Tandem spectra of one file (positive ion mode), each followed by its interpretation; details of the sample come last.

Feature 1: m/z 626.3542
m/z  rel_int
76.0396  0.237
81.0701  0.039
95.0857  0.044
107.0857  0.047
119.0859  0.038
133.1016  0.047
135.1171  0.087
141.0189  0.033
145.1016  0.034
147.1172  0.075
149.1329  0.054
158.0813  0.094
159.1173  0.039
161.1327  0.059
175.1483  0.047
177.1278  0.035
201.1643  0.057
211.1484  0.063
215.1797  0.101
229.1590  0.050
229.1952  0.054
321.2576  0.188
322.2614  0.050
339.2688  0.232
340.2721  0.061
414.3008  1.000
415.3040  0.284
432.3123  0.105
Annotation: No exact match. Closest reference: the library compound, CC(CCC(=O)O)C1CCC2C3CCC4CC(OC5OC(C(=O)O)C(O)C(O)C5O)CCC4(C)C3CC(O)C12C ([M+H]+ 569.3320), shifted by +57.0215 (+C2H3NO). That gives C32H51NO11 ([M+H]+). The scaffold is a hypothesis. It comes off at 237 s.

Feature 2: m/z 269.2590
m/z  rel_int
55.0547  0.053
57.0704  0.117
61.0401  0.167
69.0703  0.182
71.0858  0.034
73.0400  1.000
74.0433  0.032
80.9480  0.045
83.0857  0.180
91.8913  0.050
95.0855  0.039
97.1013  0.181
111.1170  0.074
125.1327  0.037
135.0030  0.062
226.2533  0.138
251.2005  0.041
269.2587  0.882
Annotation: Peaks explained: 226.2533 C15H32N+, 97.1013 C7H13+, 83.0857 C6H11+, 73.0400 C2H5N2O+, 69.0703 C5H9+, 57.0704 C4H9+. C16H33N2O+; most likely C16H32N2O as [M+H]+. No structure assigned. Estimated probability 0.80. It comes off at 283 s.

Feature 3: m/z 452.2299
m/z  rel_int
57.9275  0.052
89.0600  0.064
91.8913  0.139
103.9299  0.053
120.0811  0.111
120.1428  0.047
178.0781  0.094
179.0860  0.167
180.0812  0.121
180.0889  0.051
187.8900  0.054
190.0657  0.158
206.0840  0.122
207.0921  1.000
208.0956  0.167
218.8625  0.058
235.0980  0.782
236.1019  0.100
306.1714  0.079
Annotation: Assigned ions: 235.0980 C14H11N4+, 207.0921 C14H11N2+, 190.0657 C14H8N+, 180.0812 C13H10N+, 179.0860 C14H11+. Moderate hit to Valeryl-4-hydroxyvalsartan, CC(O)CCC(=O)N(Cc1ccc(-c2ccccc2-c2nn[nH]n2)cc1)C(C(=O)O)C(C)C; C24H29N5O4 as [M+H]+. The formula is firmer than the structure. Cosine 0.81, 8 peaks. It comes off at 223 s.

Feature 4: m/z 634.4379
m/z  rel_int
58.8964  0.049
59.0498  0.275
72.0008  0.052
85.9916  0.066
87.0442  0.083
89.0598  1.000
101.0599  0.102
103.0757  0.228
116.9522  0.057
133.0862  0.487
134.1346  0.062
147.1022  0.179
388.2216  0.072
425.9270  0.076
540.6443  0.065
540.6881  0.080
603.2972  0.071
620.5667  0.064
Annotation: Fragment formulas: 147.1022 C7H15O3+, 133.0862 C6H13O3+, 103.0757 C5H11O2+, 101.0599 C5H9O2+, 89.0598 C4H9O2+, 59.0498 C3H7O+. C29H64NO13+; most likely C29H60O13 as [M+NH4]+. No structure assigned. Estimated probability 0.91. It comes off at 206 s.

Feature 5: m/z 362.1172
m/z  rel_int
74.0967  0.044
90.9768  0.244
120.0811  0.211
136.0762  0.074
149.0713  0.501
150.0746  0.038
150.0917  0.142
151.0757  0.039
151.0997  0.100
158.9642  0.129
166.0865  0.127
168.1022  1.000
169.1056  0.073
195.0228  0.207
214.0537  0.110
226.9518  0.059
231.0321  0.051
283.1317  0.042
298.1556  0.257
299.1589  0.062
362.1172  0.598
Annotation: Level 3: C17H19N3O4S | [M+H]+ | Omeprazole sulfone or isomer | COc1ccc2[nH]c(S(=O)(=O)Cc3ncc(C)c(OC)c3C)nc2c1. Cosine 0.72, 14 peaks. It comes off at 198 s.

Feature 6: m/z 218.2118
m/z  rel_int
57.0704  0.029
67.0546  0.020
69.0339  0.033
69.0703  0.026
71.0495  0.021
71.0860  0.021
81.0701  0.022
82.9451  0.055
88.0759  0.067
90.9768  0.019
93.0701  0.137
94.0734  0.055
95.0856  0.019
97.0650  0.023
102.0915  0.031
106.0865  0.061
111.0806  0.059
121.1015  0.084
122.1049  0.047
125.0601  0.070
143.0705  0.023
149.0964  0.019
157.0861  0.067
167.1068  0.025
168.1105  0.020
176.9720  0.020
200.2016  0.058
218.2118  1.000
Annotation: Ion formula C12H28NO2+; adduct and structure open. Estimated probability 1.00. It comes off at 187 s.

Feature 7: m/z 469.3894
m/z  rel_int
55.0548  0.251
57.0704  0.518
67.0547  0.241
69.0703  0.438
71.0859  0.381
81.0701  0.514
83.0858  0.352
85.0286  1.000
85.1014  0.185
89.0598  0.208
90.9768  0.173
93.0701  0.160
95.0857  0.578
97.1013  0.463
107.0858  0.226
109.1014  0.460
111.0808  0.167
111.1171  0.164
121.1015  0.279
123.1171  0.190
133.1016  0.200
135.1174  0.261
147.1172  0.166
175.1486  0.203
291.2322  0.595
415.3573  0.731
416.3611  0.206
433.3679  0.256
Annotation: Level 3: related to MG 24:1, with +CO (+27.9949 Da). That gives C28H52O5 ([M+H]+). The link is tentative. It comes off at 417 s.

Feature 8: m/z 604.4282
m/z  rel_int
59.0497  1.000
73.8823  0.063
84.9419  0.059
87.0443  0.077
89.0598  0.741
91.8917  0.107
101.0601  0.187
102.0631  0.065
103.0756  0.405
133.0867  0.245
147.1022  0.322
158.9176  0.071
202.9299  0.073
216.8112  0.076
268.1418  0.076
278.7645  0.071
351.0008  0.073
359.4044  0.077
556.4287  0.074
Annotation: C28H62NO12+; most likely C28H58O12 as [M+NH4]+. No structure assigned. Class: Organooxygen compounds. Estimated probability 0.90. It comes off at 213 s.

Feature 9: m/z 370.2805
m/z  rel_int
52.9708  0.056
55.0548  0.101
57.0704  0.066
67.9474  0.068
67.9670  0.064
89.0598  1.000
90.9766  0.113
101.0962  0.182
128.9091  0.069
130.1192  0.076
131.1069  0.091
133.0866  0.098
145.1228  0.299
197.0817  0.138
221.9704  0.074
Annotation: C17H40NO7+; most likely C17H36O7 as [M+NH4]+. No structure assigned. Estimated probability 0.94. It comes off at 214 s.
Candidates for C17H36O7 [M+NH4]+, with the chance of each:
  CCCCOCCOCCOCCCOCCOCCOCCO (in silico) (0.12)
  CCCCOCCOCCOCCOCCCOCCOCCO (in silico) (0.05)
  CCCCCOCCOCCOCCOCCOCCOCCO (0.03)
  not listed (0.80)

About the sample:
Species: Homo sapiens
Acquired on: Q Exactive
Run details: material: serum
Project: U19 T1000 Serum Untargeted Metabolomics
